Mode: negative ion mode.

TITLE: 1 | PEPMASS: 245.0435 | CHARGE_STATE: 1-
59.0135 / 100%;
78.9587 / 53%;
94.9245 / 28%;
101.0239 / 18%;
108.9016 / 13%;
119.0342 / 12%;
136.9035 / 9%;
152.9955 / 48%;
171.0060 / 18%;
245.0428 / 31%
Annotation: Composition C6H14O8P-; not identified further. Likely class: Organic phosphoric acids and derivatives. Retention time: 327 s. Collision energy 35.
Peak assignments: 59.0135 C2H3O2- loss of C4H11O6P | 78.9587 O3P- loss of C6H14O5 | 101.0239 C4H5O3- loss of C2H9O5P | 119.0342 C4H7O4- loss of C2H7O4P | 152.9955 C3H6O5P- loss of C3H8O3 | 171.0060 C3H8O6P- loss of C3H6O2 | 245.0428 C6H14O8P- (precursor)

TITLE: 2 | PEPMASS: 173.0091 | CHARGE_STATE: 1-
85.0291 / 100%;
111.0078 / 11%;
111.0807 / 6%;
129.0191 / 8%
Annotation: Composition C6H5O6-; not identified further. Retention time: 320 s. Collision energy 35.
Peak assignments: 85.0291 C4H5O2- loss of C2O4 | 111.0078 C5H3O3- loss of CH2O3 | 129.0191 C5H5O4- loss of CO2

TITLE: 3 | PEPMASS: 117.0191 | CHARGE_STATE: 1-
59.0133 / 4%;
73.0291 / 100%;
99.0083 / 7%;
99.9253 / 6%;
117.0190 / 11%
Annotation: Composition C4H5O4-; not identified further. Retention time: 333 s. Collision energy 35.
Peak assignments: 59.0133 C2H3O2- loss of C2H2O2 | 73.0291 C3H5O2- loss of CO2 | 99.0083 C4H3O3- loss of H2O | 117.0190 C4H5O4- (precursor)

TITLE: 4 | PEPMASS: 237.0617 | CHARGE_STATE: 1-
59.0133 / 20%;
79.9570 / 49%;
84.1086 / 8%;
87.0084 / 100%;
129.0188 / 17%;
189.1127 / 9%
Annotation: Composition C8H13O8-; not identified further. Retention time: 326 s. Collision energy 35.
Chance of each structure: 3-Deoxy-manno-oct-2-ulosonic acid, O=C(O)C1(O)CC(O)C(O)C(C(O)CO)O1 as [M-H]-: 16% | O=C(O)C(=O)CC(O)C(O)C(O)C(O)CO as [M-H]-: 12% | 2,3,4,5-tetrahydroxy-6-methyloxane-2-carbaldehyde, CC1OC(O)(C=O)C(O)C(O)C1O as [M+HCOO]-: 6% | [(3S,4R,6S)-3,4,5-trihydroxy-6-methyloxan-2-yl] formate, CC1OC(OC=O)C(O)C(O)C1O as [M+HCOO]-: 3% | none of these: 63%
Peak assignments: 59.0133 C2H3O2- loss of C6H10O6 | 87.0084 C3H3O3- loss of C5H10O5 | 129.0188 C5H5O4- loss of C3H8O4

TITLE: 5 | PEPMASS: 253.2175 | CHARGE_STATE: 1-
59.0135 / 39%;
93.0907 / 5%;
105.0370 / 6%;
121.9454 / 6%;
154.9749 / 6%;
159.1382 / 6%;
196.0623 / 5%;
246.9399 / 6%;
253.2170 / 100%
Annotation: Composition C16H29O2-; not identified further. Retention time: 320 s. Collision energy 35.
Chance of each structure for C16H30O2 [M-H]-: 11Z-Tetradecenyl acetate, CCC=CCCCCCCCCCCOC(C)=O: 15% | none of these: 85%
Peak assignments: 59.0135 C2H3O2- loss of C14H26 | 159.1382 C9H19O2- loss of C7H10 | 253.2170 C16H29O2- (precursor)

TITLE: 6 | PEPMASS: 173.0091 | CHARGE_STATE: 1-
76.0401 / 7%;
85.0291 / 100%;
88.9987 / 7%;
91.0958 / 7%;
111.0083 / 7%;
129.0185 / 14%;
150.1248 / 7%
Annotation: Composition C6H5O6-; not identified further. Likely class: Carboxylic acids and derivatives. Retention time: 331 s. Collision energy 35.
Peak assignments: 85.0291 C4H5O2- loss of C2O4 | 111.0083 C5H3O3- loss of CH2O3 | 129.0185 C5H5O4- loss of CO2

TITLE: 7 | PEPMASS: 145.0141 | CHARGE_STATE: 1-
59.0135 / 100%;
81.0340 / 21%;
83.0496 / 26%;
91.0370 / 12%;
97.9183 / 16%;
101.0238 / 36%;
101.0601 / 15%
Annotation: Composition C5H5O5-; not identified further. Retention time: 320 s. Collision energy 35.
Peak assignments: 59.0135 C2H3O2- loss of C3H2O3 | 101.0238 C4H5O3- loss of CO2

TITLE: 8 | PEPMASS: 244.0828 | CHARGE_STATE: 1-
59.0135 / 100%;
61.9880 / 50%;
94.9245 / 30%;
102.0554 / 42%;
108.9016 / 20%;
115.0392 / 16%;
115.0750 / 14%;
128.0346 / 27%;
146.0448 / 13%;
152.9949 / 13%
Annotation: Composition C10H14NO6-; not identified further. Likely class: Carboxylic acids and derivatives. Retention time: 320 s. Collision energy 35.
Peak assignments: 59.0135 C2H3O2- loss of C8H11NO4 | 102.0554 C4H8NO2- loss of C6H6O4 | 115.0392 C5H7O3- loss of C5H7NO3 | 128.0346 C5H6NO3- loss of C5H8O3 | 146.0448 C5H8NO4- loss of C5H6O2

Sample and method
Organism: Vibrio cholerae
Mass spectrometer: Thermo Fusion Orbitrap
Study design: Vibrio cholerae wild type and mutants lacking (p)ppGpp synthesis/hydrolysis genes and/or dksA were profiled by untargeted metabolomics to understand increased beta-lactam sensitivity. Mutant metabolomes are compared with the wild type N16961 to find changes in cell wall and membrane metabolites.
Run details: method: hilic neg; material: bacterial cells; strain: N16961 background; factor: mutanat; sample source: Bacterial origin
Project: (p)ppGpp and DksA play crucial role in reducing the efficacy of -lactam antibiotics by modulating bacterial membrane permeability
